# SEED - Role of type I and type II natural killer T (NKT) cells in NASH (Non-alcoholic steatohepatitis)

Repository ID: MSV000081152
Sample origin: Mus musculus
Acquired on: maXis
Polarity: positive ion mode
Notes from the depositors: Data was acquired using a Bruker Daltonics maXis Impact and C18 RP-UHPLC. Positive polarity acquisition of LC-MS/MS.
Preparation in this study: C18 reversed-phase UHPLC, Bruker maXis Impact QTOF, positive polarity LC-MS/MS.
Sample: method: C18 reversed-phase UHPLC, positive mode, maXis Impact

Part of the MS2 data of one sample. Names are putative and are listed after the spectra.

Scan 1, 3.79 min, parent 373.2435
mz=84.046 | intensity=22; mz=84.082 | intensity=13 | ann=C5H10N+; mz=86.097 | intensity=100 | ann=C5H12N+; mz=101.072 | intensity=10; mz=102.057 | intensity=11; mz=107.049 | intensity=15 | ann=C7H7O+; mz=110.071 | intensity=19 | ann=C5H8N3+; mz=120.082 | intensity=36; mz=129.066 | intensity=49 | ann=C5H9N2O2+; mz=129.103 | intensity=23 | ann=C6H13N2O+; mz=130.052 | intensity=8; mz=130.065 | intensity=12 | ann=C9H8N+; mz=130.086 | intensity=13 | ann=C6H12NO2+; mz=132.077 | intensity=10 | ann=C4H10N3O2+; mz=132.102 | intensity=16 | ann=C6H14NO2+; mz=136.075 | intensity=18 | ann=C8H10NO+; mz=140.108 | intensity=20 | ann=C8H14NO+; mz=141.103 | intensity=8 | ann=C7H13N2O+; mz=144.080 | intensity=13; mz=147.115 | intensity=14; mz=156.077 | intensity=12 | ann=C6H10N3O2+; mz=159.093 | intensity=27 | ann=C10H11N2+; mz=169.133 | intensity=21; mz=170.060 | intensity=14 | ann=C11H8NO+; mz=170.119 | intensity=9; mz=171.112 | intensity=9 | ann=C8H15N2O2+; mz=188.071 | intensity=11 | ann=C11H10NO2+; mz=196.145 | intensity=55 | ann=C10H18N3O+; mz=197.128 | intensity=64 | ann=C10H17N2O2+; mz=198.126 | intensity=8; mz=200.132 | intensity=12 | ann=C13H16N2+•; mz=214.155 | intensity=26 | ann=C10H20N3O2+; mz=215.139 | intensity=45 | ann=C10H19N2O3+; mz=216.139 | intensity=12; mz=243.086 | intensity=23 | ann=C9H13N3O5+•; mz=243.135 | intensity=8 | ann=C11H19N2O4+
Scan 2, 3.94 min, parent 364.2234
mz=70.068 | intensity=5; mz=72.082 | intensity=72 | ann=C4H10N+; mz=84.082 | intensity=10; mz=86.097 | intensity=32 | ann=C5H12N+; mz=110.071 | intensity=11 | ann=C5H8N3+; mz=116.071 | intensity=5 | ann=C5H10NO2+; mz=120.081 | intensity=56; mz=121.091 | intensity=4; mz=123.045 | intensity=20 | ann=C7H7O2+; mz=129.103 | intensity=7 | ann=C6H13N2O+; mz=130.087 | intensity=6 | ann=C6H12NO2+; mz=134.061 | intensity=4; mz=136.077 | intensity=9 | ann=C8H10NO+; mz=147.116 | intensity=4; mz=152.070 | intensity=8 | ann=C8H10NO2+; mz=156.078 | intensity=8; mz=156.103 | intensity=4; mz=166.086 | intensity=44 | ann=C9H12NO2+; mz=167.091 | intensity=3; mz=169.135 | intensity=7; mz=171.149 | intensity=100 | ann=C9H19N2O+; mz=172.151 | intensity=7; mz=177.055 | intensity=5 | ann=C10H9O3+; mz=187.108 | intensity=4; mz=194.079 | intensity=6; mz=199.145 | intensity=12 | ann=C10H19N2O2+; mz=207.111 | intensity=7; mz=215.136 | intensity=4; mz=234.113 | intensity=6 | ann=C13H16NO3+; mz=243.115 | intensity=6; mz=251.144 | intensity=4; mz=253.117 | intensity=4; mz=253.155 | intensity=7 | ann=C13H21N2O3+; mz=265.157 | intensity=13 | ann=C17H19N3+•; mz=309.077 | intensity=6; mz=364.220 | intensity=7 | ann=precursor
Scan 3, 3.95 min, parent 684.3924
mz=70.067 | intensity=4; mz=86.097 | intensity=9 | ann=C5H12N+; mz=120.080 | intensity=4; mz=133.061 | intensity=11 | ann=C4H9N2O3+; mz=136.077 | intensity=4 | ann=C8H10NO+; mz=140.071 | intensity=4; mz=182.082 | intensity=3; mz=185.165 | intensity=15 | ann=C10H21N2O+; mz=187.109 | intensity=4; mz=199.108 | intensity=24 | ann=C9H15N2O3+; mz=201.122 | intensity=5; mz=203.104 | intensity=4; mz=211.146 | intensity=3; mz=213.160 | intensity=6 | ann=C11H21N2O2+; mz=215.140 | intensity=5 | ann=C10H19N2O3+; mz=225.124 | intensity=3; mz=227.103 | intensity=61; mz=228.106 | intensity=8; mz=229.119 | intensity=6 | ann=C10H17N2O4+; mz=231.098 | intensity=4; mz=246.145 | intensity=28 | ann=C10H20N3O4+; mz=247.145 | intensity=4; mz=272.167 | intensity=4; mz=284.164 | intensity=5; mz=319.128 | intensity=3; mz=340.188 | intensity=36; mz=341.187 | intensity=6 | ann=C20H25N2O3+; mz=439.257 | intensity=6; mz=454.228 | intensity=4; mz=455.215 | intensity=10 | ann=C20H31N4O8+; mz=456.218 | intensity=3; mz=472.242 | intensity=100 | ann=C20H34N5O8+; mz=473.244 | intensity=21; mz=474.247 | intensity=4; mz=552.339 | intensity=3; mz=684.397 | intensity=7 | ann=precursor
Scan 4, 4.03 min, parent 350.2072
mz=70.065 | intensity=13 | ann=C4H8N+; mz=72.083 | intensity=5; mz=84.045 | intensity=6 | ann=C4H6NO+; mz=84.082 | intensity=5 | ann=C5H10N+; mz=86.097 | intensity=82 | ann=C5H12N+; mz=87.100 | intensity=6; mz=95.049 | intensity=7 | ann=C6H7O+; mz=98.097 | intensity=7 | ann=C6H12N+; mz=110.072 | intensity=13 | ann=C5H8N3+; mz=120.081 | intensity=53; mz=121.085 | intensity=5; mz=122.063 | intensity=4; mz=130.062 | intensity=8 | ann=C4H8N3O2+; mz=130.087 | intensity=6 | ann=C6H12NO2+; mz=132.102 | intensity=5 | ann=C6H14NO2+; mz=148.114 | intensity=6; mz=156.076 | intensity=6 | ann=C6H10N3O2+; mz=157.134 | intensity=100 | ann=C8H17N2O+; mz=158.135 | intensity=7; mz=160.077 | intensity=5 | ann=C10H10NO+; mz=163.077 | intensity=5; mz=166.088 | intensity=21; mz=167.079 | intensity=6; mz=170.061 | intensity=5 | ann=C11H8NO+; mz=177.056 | intensity=5; mz=178.049 | intensity=5; mz=180.103 | intensity=6 | ann=C10H14NO2+; mz=183.151 | intensity=5; mz=185.129 | intensity=14 | ann=C9H17N2O2+; mz=190.123 | intensity=5 | ann=C12H16NO+; mz=201.127 | intensity=6; mz=231.115 | intensity=5; mz=233.169 | intensity=5; mz=253.094 | intensity=5; mz=306.219 | intensity=5 | ann=C17H28N3O2+ (CO2 lost); mz=348.186 | intensity=5
Scan 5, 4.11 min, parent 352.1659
mz=86.097 | intensity=46 | ann=C5H12N+; mz=87.103 | intensity=6; mz=103.054 | intensity=4 | ann=C8H7+; mz=107.053 | intensity=4; mz=110.073 | intensity=6; mz=116.071 | intensity=3 | ann=C5H10NO2+; mz=120.081 | intensity=100; mz=121.082 | intensity=8; mz=130.064 | intensity=6; mz=130.087 | intensity=3; mz=132.080 | intensity=3 | ann=C9H10N+; mz=136.075 | intensity=6; mz=144.078 | intensity=5 | ann=C5H10N3O2+; mz=146.060 | intensity=10 | ann=C9H8NO+; mz=149.058 | intensity=3; mz=157.134 | intensity=48; mz=158.137 | intensity=7; mz=159.092 | intensity=3 | ann=C10H11N2+; mz=166.084 | intensity=15; mz=167.091 | intensity=3; mz=174.059 | intensity=3; mz=175.084 | intensity=4; mz=175.113 | intensity=3; mz=185.130 | intensity=4; mz=188.071 | intensity=43 | ann=C11H10NO2+; mz=189.073 | intensity=5; mz=205.100 | intensity=8; mz=226.091 | intensity=3; mz=279.170 | intensity=5; mz=288.232 | intensity=3; mz=316.230 | intensity=9; mz=317.229 | intensity=4; mz=334.235 | intensity=9; mz=350.204 | intensity=3

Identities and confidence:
1 (373.2435): C17H33N4O5+; most likely C17H32N4O5 as [M+H]+. No structure assigned. Estimated probability 0.96.
2 (364.2234): C19H30N3O4+; most likely C19H29N3O4 as [M+H]+. No structure assigned. Likely class: Polypeptides. Estimated probability 0.97.
Candidates for C19H29N3O4 [M+H]+, with the chance of each: Val-Val-Phe, CC(C)C(N)C(=O)NC(C(=O)NC(Cc1ccccc1)C(=O)O)C(C)C: 0.29; something else: 0.71
3 (684.3924): C31H54N7O10+; most likely C31H53N7O10 as [M+H]+. No structure assigned. Likely class: Carboxylic acids and derivatives.
4 (350.2072): C18H28N3O4+; most likely C18H27N3O4 as [M+H]+. No structure assigned. Likely class: Polypeptides.
Candidates for C18H27N3O4 [M+H]+, with the chance of each: Leu-Ala-Phe, CC(C)CC(N)C(=O)NC(C)C(=O)NC(Cc1ccccc1)C(=O)O: 0.08; Ala-Ile-Phe, CCC(C)C(NC(=O)C(C)N)C(=O)NC(Cc1ccccc1)C(=O)O: 0.04; something else: 0.88
5 (352.1659): Level 3: C20H21N3O3 | [M+H]+ | H-phe-trp-oh or isomer | NC(Cc1ccccc1)C(=O)NC(Cc1c[nH]c2ccccc12)C(=O)O
